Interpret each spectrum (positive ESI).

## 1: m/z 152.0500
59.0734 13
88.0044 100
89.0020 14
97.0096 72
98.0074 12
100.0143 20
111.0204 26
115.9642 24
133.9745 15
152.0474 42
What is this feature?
Unknown. Retention 7.5 min.

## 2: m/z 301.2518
67.0547 42 C5H7+
79.0545 28 C6H7+
81.0337 83 C5H5O+
81.0701 40 C6H9+
93.0699 26 C7H9+
95.0492 100 C6H7O+
95.0856 27 C7H11+
107.0493 17 C7H7O+ (loss of C14H26)
109.1015 12 C8H13+ (loss of C13H20O)
121.1013 14 C9H13+ (loss of C12H20O)
What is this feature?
Composition C21H33O+; not identified further. (p = 0.99). Retention 7.5 min.
Chance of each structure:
- 2-[(1E,8Z,11Z)-heptadeca-1,8,11-trienyl]furan, CCCCCC=CCC=CCCCCCC=Cc1ccco1 as [M+H]+, p=0.44
- 1,4-Epoxy-16-hydroxyheneicos-1,3,12,14-tetraene, CCCCCC(O)C=CC=CCCCCCCCc1ccco1 as [M+H-H2O]+, p=0.09
- other, p=0.47

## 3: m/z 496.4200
64.9781 5
89.0598 100
126.8620 5
133.0862 58
177.1124 20
283.1750 45 C12H27O7+
Which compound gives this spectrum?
Likely formula C26H54O7 ([M+NH4]+, ion C26H58NO7+). Class: Organooxygen compounds. (p = 0.91). Retention 7.6 min.
Chance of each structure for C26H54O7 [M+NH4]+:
- 3,6,9,12,15,18-Hexaoxadotriacontan-1-ol, CCCCCCCCCCCCCCOCCOCCOCCOCCOCCOCCO, p=0.30
- CCCCCCCCCCCCC(C)OCCOCCOCCOCCOCCOCCO (in silico), p=0.07
- other, p=0.63

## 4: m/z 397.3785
86.0965 83 C5H12N+
90.9766 4
142.1227 53 C8H16NO+
150.1203 3
159.1493 100 C8H19N2O+
315.2900 4
324.3264 14 C21H42NO+ (loss of C3H7NO)
341.3526 15 C21H45N2O+ (loss of C3H4O)
369.3696 3
397.3799 37 C24H49N2O2+ precursor
Identity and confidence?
Likely formula C24H48N2O2 ([M+H]+, ion C24H49N2O2+). (p = 0.97). Retention 7.6 min.
Chance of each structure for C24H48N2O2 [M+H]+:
- CCCCCCCCCCCCCCCC(=O)NCCCCCNC(=O)CC (in silico), p=0.13
- other, p=0.87

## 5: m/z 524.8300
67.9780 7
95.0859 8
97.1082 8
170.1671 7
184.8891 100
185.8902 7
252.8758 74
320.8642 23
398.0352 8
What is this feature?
Unassigned. Retention 7.7 min.

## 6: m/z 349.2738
81.0699 4 C6H9+
90.9767 9
95.0858 3 C7H11+
109.0650 3 C7H9O+
113.0593 4 C6H9O2+
123.0806 24 C8H11O+
135.1171 3 C10H15+
179.1432 48 C12H19O+ (loss of C10H18O2)
293.2110 17 C18H29O3+ (loss of C4H8)
349.2745 100 C22H37O3+ precursor
What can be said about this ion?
Tentative composition C22H37O3+. (p = 0.72). Retention 7.8 min.

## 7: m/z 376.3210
57.0704 3 C4H9+
71.0859 3 C5H11+
90.9766 3
121.0649 100 C8H9O+
122.0682 4
138.0915 33 C8H12NO+
376.3214 17 C24H42NO2+ precursor
Annotation?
C24H41NO2, [M+H]+, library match (level 2). SMILES CCCCCCCCCCCCCCCC(=O)NCCc1ccc(O)cc1 Chain isomers are possible. Retention 7.8 min.

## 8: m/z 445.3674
69.0702 20 C5H9+
83.0857 12 C6H11+
97.1011 8 C7H13+
149.0959 9 C10H13O+
165.0912 100 C10H13O2+
166.0950 7
177.0910 8 C11H13O2+
191.1065 7 C12H15O2+
205.1224 16 C13H17O2+
427.3575 12 C29H47O2+ (loss of H2O)
Best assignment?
Composition C29H49O3+; not identified further. Class: Prenol lipids. (p = 1.00). Retention 7.9 min.

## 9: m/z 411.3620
95.0855 98 C7H11+
109.1010 100 C8H13+
119.0856 48 C9H11+
121.1012 50 C9H13+
133.1010 62 C10H13+
135.1166 54 C10H15+
147.1169 46 C11H15+
175.1479 53 C13H19+
189.1637 84 C14H21+
203.1793 58 C15H23+
What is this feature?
Composition C29H47O+; not identified further. Class: Prenol lipids. (p = 1.00). Retention 7.9 min.

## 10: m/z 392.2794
57.0704 12 C4H9+
71.0858 13 C5H11+
95.0855 9 C7H11+
108.0444 7 C6H6NO+
110.0600 8 C6H8NO+
136.0394 93 C7H6NO2+
149.0239 6 C8H5O3+
154.0499 13 C7H8NO3+
374.2689 8 C23H36NO3+ (loss of H2O)
392.2796 100 C23H38NO4+ precursor
Identity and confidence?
Composition C23H38NO4+; not identified further. Class: Benzene and substituted derivatives. (p = 1.00). Retention 7.9 min.

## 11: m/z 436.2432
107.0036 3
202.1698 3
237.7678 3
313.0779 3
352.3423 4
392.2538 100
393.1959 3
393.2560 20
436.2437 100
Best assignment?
Unknown. Retention 7.9 min.

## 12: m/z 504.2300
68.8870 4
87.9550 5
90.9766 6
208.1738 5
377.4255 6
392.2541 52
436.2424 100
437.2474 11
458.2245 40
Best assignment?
No confident match or formula. Retention 7.9 min.

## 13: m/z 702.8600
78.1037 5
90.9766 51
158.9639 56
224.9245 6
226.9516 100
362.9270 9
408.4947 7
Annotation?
Not annotated. Retention 8.0 min.

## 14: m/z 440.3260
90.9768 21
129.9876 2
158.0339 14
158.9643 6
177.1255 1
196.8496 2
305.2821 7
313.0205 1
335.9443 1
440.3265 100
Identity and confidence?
Not annotated. Retention 8.0 min.

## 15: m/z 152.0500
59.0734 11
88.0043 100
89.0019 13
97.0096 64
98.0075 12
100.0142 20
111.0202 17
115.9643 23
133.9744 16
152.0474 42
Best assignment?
Not annotated. Retention 8.1 min.

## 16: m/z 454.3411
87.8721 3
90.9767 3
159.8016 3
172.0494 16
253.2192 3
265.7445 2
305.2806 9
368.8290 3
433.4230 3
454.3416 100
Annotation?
No confident match or formula. Retention 8.3 min.

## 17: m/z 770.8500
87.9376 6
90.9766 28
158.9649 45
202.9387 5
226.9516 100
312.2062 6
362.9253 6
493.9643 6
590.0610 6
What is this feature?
Unassigned. Retention 8.7 min.

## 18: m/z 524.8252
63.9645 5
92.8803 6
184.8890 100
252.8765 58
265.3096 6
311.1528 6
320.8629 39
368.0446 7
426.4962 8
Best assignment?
Unknown. Retention 8.7 min.

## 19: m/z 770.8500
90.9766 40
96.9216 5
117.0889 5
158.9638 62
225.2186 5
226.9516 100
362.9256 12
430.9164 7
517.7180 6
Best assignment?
No annotation. Retention 9.2 min.

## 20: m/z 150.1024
82.9452 19
93.0448 14 C5H5N2+ (loss of C3H7N)
109.0760 23 C6H9N2+ (loss of C2H3N)
110.0601 16
110.0715 13 C5H8N3+ (loss of C3H4)
110.0838 18
123.0915 5 C7H11N2+ (loss of HCN)
133.0762 34 C8H9N2+ (loss of NH3)
134.0711 29 C7H8N3+ (loss of CH4)
150.1025 100 C8H12N3+ precursor
Best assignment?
Composition C8H12N3+; not identified further. (p = 1.00). Retention 11.8 min.

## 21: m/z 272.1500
124.0870 28 C6H10N3+ (loss of C8H8N2O)
148.0870 13 C8H10N3+ (loss of C6H8N2O)
149.0716 5 C8H9N2O+ (loss of C6H9N3)
184.8890 21
189.1137 5 C10H13N4+ (loss of C4H5NO)
213.1142 5 C12H13N4+ (loss of C2H5NO)
230.1402 52 C12H16N5+ (loss of C2H2O)
231.1241 22 C12H15N4O+ (loss of C2H3N)
254.1402 13 C14H16N5+ (loss of H2O)
272.1494 100 C14H18N5O+ precursor
What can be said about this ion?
Composition C14H18N5O+; not identified further. This ion alone may not settle the call. (p = 0.91). Retention 11.8 min.

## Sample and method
Species: Homo sapiens
Acquired on: Q Exactive
Preparation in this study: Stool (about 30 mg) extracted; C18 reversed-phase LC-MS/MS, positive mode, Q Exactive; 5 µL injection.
Clinical group: inflammatory bowel disease
Method: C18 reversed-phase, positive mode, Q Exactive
Material: feces
Project: SEED - Hyperbaric
Keywords: stool
MassIVE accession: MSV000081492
